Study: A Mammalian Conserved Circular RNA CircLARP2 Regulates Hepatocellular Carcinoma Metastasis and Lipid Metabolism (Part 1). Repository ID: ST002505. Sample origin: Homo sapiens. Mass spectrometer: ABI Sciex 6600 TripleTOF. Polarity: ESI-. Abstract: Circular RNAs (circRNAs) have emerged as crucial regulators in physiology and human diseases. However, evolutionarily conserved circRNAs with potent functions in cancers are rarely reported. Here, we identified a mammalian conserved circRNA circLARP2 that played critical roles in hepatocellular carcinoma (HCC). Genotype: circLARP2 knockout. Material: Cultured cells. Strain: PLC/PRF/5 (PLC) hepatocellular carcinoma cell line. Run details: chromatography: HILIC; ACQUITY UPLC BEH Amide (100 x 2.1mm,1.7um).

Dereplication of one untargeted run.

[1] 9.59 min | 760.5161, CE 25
673.4844 999 C37H70O8P-
255.2338 801 C16H31O2-
283.2653 645 C18H35O2-
152.9954 639 C3H6O5P-
391.2267 520 C19H36O6P-
419.2578 417 C21H40O6P-
281.2497 406 C18H33O2-
78.9582 378
253.2177 238 C16H29O2-
760.5168 222 C40H75NO10P- (precursor)
409.2377 176 C19H38O7P-
437.2673 161
417.2433 112 C21H38O6P-
389.2107 104 C19H34O6P-
251.2026 45 C16H27O2-
96.9693 42 H2O4P-
301.9500 35
548.6856 19
Which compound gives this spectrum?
PS 34:1, C40H76NO10P, [M-H]-; phosphatidylserine by its class-specific fragments.

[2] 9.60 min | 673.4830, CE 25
255.2337 999 C16H31O2-
152.9955 908 C3H6O5P-
283.2652 812 C18H35O2-
391.2269 423 C19H36O6P-
281.2495 406 C18H33O2-
673.4838 390 C37H70O8P- (precursor)
78.9582 367
253.2186 333 C16H29O2-
419.2575 292 C21H40O6P-
409.2376 185 C19H38O7P-
437.2698 133 C21H42O7P-
417.2435 104 C21H38O6P-
389.2101 74 C19H34O6P-
96.9689 55
283.2981 46
435.2501 42
450.2059 30
548.9646 26
What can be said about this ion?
PA 34:1, C37H71O8P, [M-H]-; phosphatidic acid by its class-specific fragments. May be an in-source fragment of 1.

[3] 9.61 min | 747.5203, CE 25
281.2496 999 C18H33O2-
747.5208 689 C40H76O10P- (precursor)
687.5477 432
255.2337 395 C16H31O2-
301.2184 372 C20H29O2-
302.2218 313
253.2181 175 C16H29O2-
152.9953 129
283.2655 86 C18H35O2-
463.3040 82
168.0431 79
257.2276 78 C19H29-
258.2312 63
78.9581 50
462.3016 48
483.2752 43 C22H44O9P-
465.2641 33
391.2269 26
Identity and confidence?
Level 3: PG 16:0_18:1 | C40H77O10P | [M-H]-.

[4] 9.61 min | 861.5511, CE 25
861.5530 999 C45H82O13P- (precursor)
241.0123 352 C6H10O8P-
281.2494 232 C18H33O2-
327.2338 222 C22H31O2-
279.2338 202 C18H31O2-
801.5670 181
328.2372 165
283.2705 163
152.9953 114
419.2580 88 C21H40O6P-
223.0022 84 C6H8O7P-
581.3106 83 C27H50O11P-
307.2651 78 C20H35O2-
255.2329 73 C16H31O2-
284.2469 66
490.3326 61 C29H46O6-•
78.9581 59
417.2417 58 C21H38O6P-
What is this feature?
PI 18:1_18:1, C45H83O13P, [M-H]-; phosphatidylinositol by its class-specific fragments.

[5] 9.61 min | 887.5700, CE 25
887.5684 999 C47H84O13P- (precursor)
281.2495 367 C18H33O2-
307.2654 357 C20H35O2-
241.0125 337 C6H10O8P-
417.2427 166 C21H38O6P-
579.2972 127 C27H48O11P-
152.9955 102 C3H6O5P-
223.0014 89 C6H8O7P-
297.0383 50 C9H14O9P-
78.9581 47
259.0236 23 C6H12O9P-
605.3121 23 C29H50O11P-
597.3085 23
443.2578 20 C23H40O6P-
283.2646 17 C18H35O2-
96.9687 16
315.0497 13
305.2468 10
Annotation?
phosphatidylinositol; PI 18:1_20:2; C47H85O13P; [M-H]-.

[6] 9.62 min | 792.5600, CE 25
303.2340 999 C20H31O2-
281.2495 541 C18H33O2-
329.2494 159 C22H33O2-
792.5567 149 C45H79NO8P- (precursor)
255.2336 109 C16H31O2-
279.2344 87 C18H31O2-
259.2444 75 C19H31-
168.0425 61
506.3253 60 C25H49NO7P-
253.2190 38
742.5425 37
224.0705 37
732.5480 29
241.2185 26
242.2225 21
269.2131 19
78.9581 18
305.2503 17
Which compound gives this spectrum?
Ion formula C45H79NO8P-; adduct and structure open.

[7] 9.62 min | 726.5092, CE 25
279.2334 999 C18H31O2-
267.2332 836 C17H31O2-
277.2177 641 C18H29O2-
726.5146 432 C40H73NO8P- (precursor)
265.2179 342 C17H29O2-
253.2174 271 C16H29O2-
293.2492 182 C19H33O2-
301.9507 171
251.2011 164
140.9184 102
321.3623 95
411.0627 93
280.2883 91
Annotation?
C40H73NO8P-; most likely C40H74NO8P as [M-H]-. No structure assigned.

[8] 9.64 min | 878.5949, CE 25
329.2499 999 C22H33O2-
281.2495 526 C18H33O2-
818.5734 407 C47H81NO8P-
506.3279 59 C25H49NO7P-
285.2607 58
168.0427 38
224.0701 20
301.8961 14
488.3190 12
Identity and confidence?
Fragments are those of a phosphatidylcholine. Mass fits PC 18:1_22:5, C48H84NO8P, as [M+HCOO]-.

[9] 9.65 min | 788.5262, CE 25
281.2495 999 C18H33O2-
327.2342 977 C22H31O2-
283.2440 446 C21H31-
788.5289 313 C45H75NO8P- (precursor)
478.2958 171 C23H45NO7P-
140.0113 104 C2H7NO4P-
701.5056 89
196.0384 80 C5H11NO5P-
152.9952 75
229.1966 73 C17H25-
282.2533 69
78.9581 68
418.2465 49
460.2839 39
417.2458 36
419.2475 24
253.2185 22
249.1867 21
Identity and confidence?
Head-group and chain ions give phosphatidylethanolamine: PE 18:1_22:6, C45H76NO8P, [M-H]-.

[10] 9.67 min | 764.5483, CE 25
241.2179 999 C15H29O2-
255.2339 559 C16H31O2-
704.5264 463 C38H75NO8P-
303.2344 240 C20H31O2-
269.2494 140 C17H33O2-
227.2018 109 C14H27O2-
281.2494 84 C18H33O2-
480.3150 56
168.0431 29
466.2980 17
756.2907 14
224.0714 12
736.4902 11
Which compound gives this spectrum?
Fragments are those of a phosphatidylcholine. Mass fits PC 15:0_16:0, C39H78NO8P, as [M+HCOO]-.

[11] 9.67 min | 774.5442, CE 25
327.2343 999 C22H31O2-
283.2437 458 C21H31-
774.5456 364 C45H77NO7P- (precursor)
464.3166 308 C23H47NO6P-
281.2496 198 C18H33O2-
282.2529 126
253.2179 106 C16H29O2-
714.5646 102
446.3066 92 C23H45NO5P-
229.1972 76 C17H25-
168.0426 50
78.9583 45
224.0693 34
255.2351 33
152.9959 32
673.4861 31
391.2288 24
177.1647 23
Which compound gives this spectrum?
Ion formula C45H77NO7P-; adduct and structure open.

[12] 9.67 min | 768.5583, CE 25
279.2340 999 C18H31O2-
281.2496 472 C18H33O2-
768.5581 156 C43H79NO8P- (precursor)
253.2182 51 C16H29O2-
506.3274 37
168.0429 33
307.2654 28
255.2337 25
224.0696 24
305.2500 12
78.9582 10
What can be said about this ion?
C43H79NO8P-; most likely C43H80NO8P as [M-H]-. No structure assigned. Class: Glycerophospholipids.
Chance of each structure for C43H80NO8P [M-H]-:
  PE-NMe2(18:2(9Z,12Z)/18:1(9Z)), CCCCCC=CCC=CCCCCCCCC(=O)OCC(COP(=O)(O)OCCN(C)C)OC(=O)CCCCCCCC=CCCCCCCCC 0.14
  PE-NMe2(18:1(9Z)/18:2(9Z,12Z)), CCCCCC=CCC=CCCCCCCCC(=O)OC(COC(=O)CCCCCCCC=CCCCCCCCC)COP(=O)(O)OCCN(C)C 0.03
  other 0.83

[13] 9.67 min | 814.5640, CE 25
291.2340 999 C19H31O2-
255.2334 602 C16H31O2-
754.5416 537 C42H77NO8P-
305.2504 303 C20H33O2-
241.2185 134 C15H29O2-
327.2339 108 C22H31O2-
301.2168 95
279.2335 88 C18H31O2-
307.2653 83 C20H35O2-
168.0424 74
255.2059 73
480.3121 70 C23H47NO7P-
112.9848 68
814.5563 63 C44H81NO10P- (precursor)
281.2497 62 C18H33O2-
253.2166 59
267.2338 57 C17H31O2-
321.2847 48
What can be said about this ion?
Head-group and chain ions give phosphatidylcholine: PC 16:0_19:3, C43H80NO8P, [M+HCOO]-.

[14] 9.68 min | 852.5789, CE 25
303.2340 999 C20H31O2-
281.2496 445 C18H33O2-
792.5582 433 C45H79NO8P-
329.2502 176 C22H33O2-
255.2339 86 C16H31O2-
259.2436 80 C19H31-
506.3253 78 C25H49NO7P-
305.2494 47 C20H33O2-
168.0433 42 C4H11NO4P-
224.0694 30
301.9485 21
205.1964 20
488.3180 18
279.2358 17
285.2609 15
247.2100 11
175.1259 10
623.0538 10
Which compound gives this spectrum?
Fragments are those of a phosphatidylcholine. Mass fits PC 18:1_20:4, C46H82NO8P, as [M+HCOO]-.

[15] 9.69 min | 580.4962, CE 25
534.4900 999 C34H64NO3-
280.2659 190 C18H34NO-
330.3053 154
215.1746 142
278.2488 139
Identity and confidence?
Ion formula C35H66NO5-; adduct and structure open.

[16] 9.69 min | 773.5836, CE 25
281.2495 999 C18H33O2-
713.5621 265 C40H78N2O6P-
168.0430 68 C4H11NO4P-
152.9956 66
327.2358 40
78.9582 38
417.2428 32
491.2798 30
307.2655 27
509.2912 23
253.2184 20
283.2446 19
171.0055 16
435.0491 15
464.3196 13
127.0843 12
165.8859 12
Identity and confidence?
C42H82N2O8P-; most likely C41H81N2O6P as [M+HCOO]-. No structure assigned.

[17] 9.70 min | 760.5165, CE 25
673.4841 999 C37H70O8P-
283.2654 916 C18H35O2-
152.9955 712 C3H6O5P-
419.2582 559 C21H40O6P-
255.2335 557 C16H31O2-
251.2025 389 C16H27O2-
253.2182 387 C16H29O2-
391.2269 377 C19H36O6P-
281.2496 361 C18H33O2-
78.9582 339
437.2680 232 C21H42O7P-
760.5135 209 C40H75NO10P- (precursor)
700.5308 168
409.2375 158 C19H38O7P-
389.2127 129 C26H29O3-
417.2434 103 C21H38O6P-
96.9691 41 H2O4P-
435.2543 37
Annotation?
phosphatidylserine; PS 34:1; C40H76NO10P; [M-H]-.

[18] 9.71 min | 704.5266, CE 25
241.2178 999 C15H29O2-
255.2336 576 C16H31O2-
704.5252 188 C38H75NO8P- (precursor)
269.2498 141 C17H33O2-
227.2016 105 C14H27O2-
480.3105 40
224.0705 38
168.0430 34
519.9052 15
335.8972 14
104.0919 13
Which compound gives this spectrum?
Ion formula C38H75NO8P-; adduct and structure open. Class: Glycerophospholipids.

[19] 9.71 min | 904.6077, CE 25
253.2177 999 C16H29O2-
279.2354 470
844.5924 430
112.9850 346
601.6033 279
357.2863 267
383.2966 264 C26H39O2-
329.2481 243
543.1234 222
670.4558 215
90.0513 207
620.1260 206
520.6940 205
Best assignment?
Level 3: PC 16:1_26:6 | C50H86NO8P | [M+HCOO]-.

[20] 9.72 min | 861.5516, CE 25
861.5532 999 C45H82O13P- (precursor)
241.0124 303 C6H10O8P-
279.2336 248 C18H31O2-
283.2692 177
801.5698 165
327.2344 163 C22H31O2-
328.2369 136
307.2658 119 C20H35O2-
419.2575 111 C21H40O6P-
152.9955 105 C3H6O5P-
255.2338 98 C16H31O2-
223.0021 78 C6H8O7P-
581.3105 78 C27H50O11P-
284.2474 60
78.9582 58
281.2491 55 C18H33O2-
297.0381 53 C9H14O9P-
391.2259 51 C19H36O6P-
Which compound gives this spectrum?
phosphatidylinositol; PI 36:2; C45H83O13P; [M-H]-.

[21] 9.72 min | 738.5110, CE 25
303.2340 999 C20H31O2-
255.2338 432 C16H31O2-
738.5114 153 C41H73NO8P- (precursor)
452.2804 82 C21H43NO7P-
259.2437 71 C19H31-
140.0112 37
196.0376 28
205.1967 16
434.2691 13
78.9580 12
What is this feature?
Level 3: PE 16:0_20:4 | C41H74NO8P | [M-H]-.

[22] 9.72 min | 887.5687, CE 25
887.5686 999 C47H84O13P- (precursor)
307.2652 352 C20H35O2-
241.0125 327 C6H10O8P-
281.2495 320 C18H33O2-
417.2427 149 C21H38O6P-
579.2966 136 C27H48O11P-
152.9955 104 C3H6O5P-
223.0015 80 C6H8O7P-
78.9582 48
297.0396 46 C9H14O9P-
597.3022 27
605.3128 23 C29H50O11P-
259.0237 21 C6H12O9P-
443.2572 20 C23H40O6P-
96.9687 18
435.2541 15 C21H40O7P-
255.2329 15 C16H31O2-
333.2798 14
What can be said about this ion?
[M-H]- of PI 18:1_20:2, C47H85O13P (rule-based lipid annotation).

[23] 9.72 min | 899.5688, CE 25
899.5698 999 C48H84O13P- (precursor)
241.0122 334 C6H10O8P-
305.2503 171 C20H33O2-
297.2798 151
303.2343 141 C20H31O2-
295.2656 138 C19H35O2-
152.9960 107 C3H6O5P-
223.0014 83 C6H8O7P-
433.2743 65 C22H42O6P-
593.3099 58 C28H50O11P-
431.2580 57 C22H40O6P-
595.3290 54
78.9583 46 O3P-
259.0227 38 C6H12O9P-
297.0392 37 C9H14O9P-
283.2651 34 C18H35O2-
112.9855 25
309.2794 25
Identity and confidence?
[M-H]- of PI 39:4, C48H85O13P (rule-based lipid annotation).

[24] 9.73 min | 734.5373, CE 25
227.2021 999 C14H27O2-
674.5162 293 C37H73NO7P-
464.3159 74 C23H47NO6P-
446.3062 32
255.2330 20
329.2507 16
What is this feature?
Ion formula C39H77NO9P-; adduct and structure open. Class: Glycerophospholipids.

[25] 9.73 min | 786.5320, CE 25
699.5003 999 C39H72O8P-
283.2653 920 C18H35O2-
152.9954 852 C3H6O5P-
281.2497 843 C18H33O2-
419.2583 586 C21H40O6P-
417.2428 479 C21H38O6P-
279.2339 427 C18H31O2-
78.9581 388
786.5331 237 C42H77NO10P- (precursor)
437.2691 223 C21H42O7P-
435.2538 165 C21H40O7P-
277.2180 138 C18H29O2-
415.2266 131 C21H36O6P-
309.2814 65 C20H37O2-
96.9687 54
726.5469 54
301.9472 52
255.2347 47 C16H31O2-
What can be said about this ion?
PS 36:2, C42H78NO10P, [M-H]-; phosphatidylserine by its class-specific fragments.

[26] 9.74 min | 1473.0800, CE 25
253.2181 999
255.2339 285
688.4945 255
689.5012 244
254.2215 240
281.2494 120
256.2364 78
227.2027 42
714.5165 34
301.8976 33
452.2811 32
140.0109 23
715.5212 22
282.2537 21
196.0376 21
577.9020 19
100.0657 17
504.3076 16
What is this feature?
Not annotated.

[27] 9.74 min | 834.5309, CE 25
327.2342 999 C22H31O2-
774.5484 492
283.2435 283 C21H31-
464.3167 250 C23H47NO6P-
283.2684 216
419.2575 189 C21H40O6P-
152.9958 166 C3H6O5P-
747.5019 116
78.9582 96
437.2693 74 C21H42O7P-
446.3027 70
229.1963 50 C17H25-
253.2177 36
168.0432 32
463.2312 30
491.1127 21
249.1840 21
224.0692 19
Annotation?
Ion formula C46H77NO10P-; adduct and structure open.

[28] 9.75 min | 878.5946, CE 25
255.2337 999 C16H31O2-
818.5741 382 C47H81NO8P-
329.2498 233 C22H33O2-
355.2657 225 C24H35O2-
303.2336 152 C20H31O2-
281.2499 135 C18H33O2-
307.2666 60
168.0430 46 C4H11NO4P-
301.9030 29
305.2501 29
580.3481 22
311.2760 21
224.0714 20
354.4192 15
475.1523 14
253.2177 14
146.8528 13
125.0852 12
Annotation?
[M+HCOO]- of PC 40:6, C48H84NO8P (rule-based lipid annotation).

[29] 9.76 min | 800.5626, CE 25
327.2342 999 C22H31O2-
283.2442 470 C21H31-
490.3322 308 C25H49NO6P-
800.5632 251 C47H79NO7P- (precursor)
472.3219 99 C25H47NO5P-
229.1972 61 C17H25-
281.2499 57 C18H33O2-
78.9583 47
168.0433 41 C4H11NO4P-
279.2348 40
301.9535 36
283.2776 33
224.0695 32
177.1660 28
699.4970 25
249.1877 19
417.2441 18
782.5513 18
Which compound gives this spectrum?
C47H79NO7P-; most likely C47H80NO7P as [M-H]-. No structure assigned.
